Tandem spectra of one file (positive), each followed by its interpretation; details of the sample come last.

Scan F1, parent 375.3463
strong (>30%): 57.0706 [C4H9+] 71.0861 [C5H11+] 59.0498 [C3H7O+] 85.1016 [C6H13+]
medium (5-30%): 117.0911 [C6H13O2+] 90.9770 58.0739
weak (<5%): 99.1171 [C7H15+] 57.0342 [C3H5O+] 97.1016 [C7H13+] 69.0705 72.0894 86.1050 83.0860 149.0232 91.8867 111.1170 113.1328
Best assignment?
Likely formula C22H46O4 ([M+H]+, ion C22H47O4+). RT 7.3 min.
Possible structures for C22H46O4 [M+H]+ (probability): 2-[2-[2-(11-methyldodecoxy)propoxy]propoxy]propan-1-ol, CC(C)CCCCCCCCCCOC(C)COC(C)COC(C)CO (0.09); CCCCCCCCCCCCCOCC(C)OCC(C)OCC(C)O (in silico) (0.07); none of these (0.84)

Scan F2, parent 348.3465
strong (>30%): 71.0861 [C5H11+] 57.0706 [C4H9+] 85.1017 [C6H13+]
medium (5-30%): 59.0499 [C3H7O+] 90.9771 97.1016 [C7H13+] 58.0740 72.0894 99.1171 [C7H15+] 69.0705 [C5H9+] 83.0860 [C6H11+]
weak (<5%): 111.1170 [C8H15+] 255.2681 [C17H35O+] 86.1050 151.0964 89.0601 197.2262 235.1079 305.1786 208.7880 331.3195 313.2376
Identity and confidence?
The ion is C20H46NO3+. This ion alone may not settle the call. RT 7.3 min.

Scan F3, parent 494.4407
strong (>30%): 57.0706 [C4H9+] 71.0861 [C5H11+] 59.0499 [C3H7O+] 85.1016 [C6H13+]
medium (5-30%): 117.0911 [C6H13O2+] 285.2782 227.2365 [C15H31O+] 99.1172 [C7H15+] 113.1326 [C8H17+] 57.0342 [C3H5O+]
weak (<5%): 58.0739 97.1016 [C7H13+] 169.1949 [C12H25+] 86.1050 72.0894 175.1325 127.1482 101.0963 111.1172 118.0944 69.0705
What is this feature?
Likely formula C27H56O6 ([M+NH4]+, ion C27H60NO6+). Likely class: Organooxygen compounds. RT 7.4 min.
Possible structures for C27H56O6 [M+NH4]+ (probability): CCCCCCCCCCCCOCC(C)OCC(C)OCC(C)OCC(C)OCC(C)O (in silico) (0.19); CCCCCCCCCCCCOC(C)COC(C)COC(C)COC(C)COC(C)CO (0.12); none of these (0.69)

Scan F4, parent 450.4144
strong (>30%): 71.0861 [C5H11+] 57.0706 [C4H9+] 59.0499 [C3H7O+] 85.1016 [C6H13+]
medium (5-30%): 117.0911 [C6H13O2+] 99.1172 [C7H15+] 69.0705 [C5H9+] 113.1326 [C8H17+] 241.2519
weak (<5%): 72.0894 299.2941 97.1013 [C7H13+] 91.8874 83.0860 86.1049 57.0342 58.0740 111.1169 127.1480 183.2106 433.3878 434.3906
Which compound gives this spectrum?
Likely formula C25H52O5 ([M+NH4]+, ion C25H56NO5+). RT 7.5 min.
Possible structures for C25H52O5 [M+NH4]+ (probability): CCCCCCCCCCCCCOCC(C)OCC(C)OCC(C)OCC(C)O (in silico) (0.19); none of these (0.81)

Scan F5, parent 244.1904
strong (>30%): 163.1479 [C12H19+] 81.0704 [C6H9+] 83.0860 [C6H11+] 181.1585 [C12H21O+] 95.0859 [C7H11+] 97.1016 [C7H13+] 121.1013 [C9H13+] 107.0858 [C8H11+] 69.0705 [C5H9+] 226.1796 [C13H24NO2+] 93.0703 [C7H9+]
medium (5-30%): 55.0550 [C4H7+] 67.0549 [C5H7+] 107.9671 111.0807 [C7H11O+] 244.1909 [precursor] 227.1645 [C13H23O3+] 131.0858 [C10H11+] 135.1169 [C10H15+] 97.0654 [C6H9O+] 57.0708 [C4H9+] 79.0549 [C6H7+]
Best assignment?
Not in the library, but it fragments like Brassylic acid (O=C(O)CCCCCCCCCCCC(=O)O) offset by -0.9840 = +HN -O. That gives C13H25NO3 ([M+H]+). Probably O replaced by NH (such as acid to amide); the site is not known. The scaffold is a hypothesis. RT 7.0 min.

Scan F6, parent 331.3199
strong (>30%): 57.0706 [C4H9+] 71.0862 [C5H11+] 85.1017 [C6H13+]
medium (5-30%): 59.0499 [C3H7O+] 149.0595 58.0740
weak (<5%): 69.0704 [C5H9+] 95.0860 97.1017 107.0857 123.1167 190.1389 299.0096 278.3312 152.1835 161.9067 180.8649 239.2786 93.9050 51.9904
Best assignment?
Likely formula C20H42O3 ([M+H]+, ion C20H43O3+). RT 7.3 min.

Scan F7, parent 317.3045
strong (>30%): 57.0706 [C4H9+] 59.0499 [C3H7O+] 71.0861 [C5H11+] 85.1016 [C6H13+]
medium (5-30%): 117.0913 [C6H13O2+] 80.9484 72.0894 69.0705 [C5H9+]
weak (<5%): 99.1172 [C7H15+] 86.1049 60.0533 82.9453 58.0739 95.0860 57.0342 111.1169 199.9073 90.9770 113.1326 274.9077 70.9604 53.9311
Which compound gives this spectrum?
Likely formula C19H40O3 ([M+H]+, ion C19H41O3+). RT 7.1 min.

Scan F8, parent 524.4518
strong (>30%): 57.0706 [C4H9+] 71.0861 [C5H11+] 85.1017 [C6H13+] 59.0498 [C3H7O+]
medium (5-30%): 89.0602 117.0910 [C6H13O2+] 285.2788 [C18H37O2+] 227.2369 [C15H31O+] 58.0740 184.8885 388.1740 133.0861 91.0599 72.0895 422.8247
weak (<5%): 57.0343 [C3H5O+] 53.9199
What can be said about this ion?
Likely formula C28H58O7 ([M+NH4]+, ion C28H62NO7+). Likely class: Organooxygen compounds. RT 7.1 min.
Possible structures for C28H58O7 [M+NH4]+ (probability): CCCCCCCCCCCCOCC(C)OCC(C)OCC(C)OCC(C)OCCOCCO (0.12); CCCCCCCCCCOCC(C)OCC(C)OCC(C)OCC(C)OCC(C)OCC(C)O (in silico) (0.09); none of these (0.79)

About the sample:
Acquired on: Q Exactive
Study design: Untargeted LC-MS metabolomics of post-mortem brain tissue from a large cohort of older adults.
Run type: standard
Material: standard mix
Study: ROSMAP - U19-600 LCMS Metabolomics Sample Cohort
Tags: brain
